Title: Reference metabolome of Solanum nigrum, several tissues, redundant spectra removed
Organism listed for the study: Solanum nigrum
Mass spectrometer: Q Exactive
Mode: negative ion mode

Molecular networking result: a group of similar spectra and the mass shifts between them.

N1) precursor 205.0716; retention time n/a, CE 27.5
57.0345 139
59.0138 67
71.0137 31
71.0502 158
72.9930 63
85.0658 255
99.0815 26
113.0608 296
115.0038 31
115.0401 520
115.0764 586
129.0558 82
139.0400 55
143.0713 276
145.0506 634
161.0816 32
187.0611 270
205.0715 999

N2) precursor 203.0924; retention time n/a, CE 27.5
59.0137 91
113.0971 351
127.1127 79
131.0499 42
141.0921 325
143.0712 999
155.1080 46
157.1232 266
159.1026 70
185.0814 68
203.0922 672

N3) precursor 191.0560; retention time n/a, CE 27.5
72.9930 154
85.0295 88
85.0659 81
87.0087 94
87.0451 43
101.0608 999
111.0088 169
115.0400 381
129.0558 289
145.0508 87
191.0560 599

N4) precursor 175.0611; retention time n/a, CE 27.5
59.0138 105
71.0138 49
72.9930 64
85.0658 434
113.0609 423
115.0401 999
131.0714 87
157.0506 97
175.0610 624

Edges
N2 - N4: 28.0313 (+C2H4)
N3 - N4: 15.9949 (+O)
N1 - N4: 30.0105 (+CH2O)

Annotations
N4: Assigned ions: 115.0401 C5H7O3-, 113.0609 C6H9O2-, 85.0658 C5H9O-. [M-H]- of 2-Isopropylmalic acid (C7H12O5); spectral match. CC(C)C(O)(CC(=O)O)C(=O)O. (Fatty Acyls)
N2: Ion formula C9H15O5-; adduct and structure open.
N3: Level 3: related to the [M-H]- ion of 2-Isopropylmalic acid, CC(C)C(O)(CC(=O)O)C(=O)O, with +O (+15.9949 Da). 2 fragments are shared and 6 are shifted. Ion C7H11O6-, neutral C7H12O6. The link is tentative.
N1: Main product ions: 145.0506 C6H9O4-, 115.0764 C6H11O2-, 115.0401 C5H7O3-. Ion formula C8H13O6-; adduct and structure open.
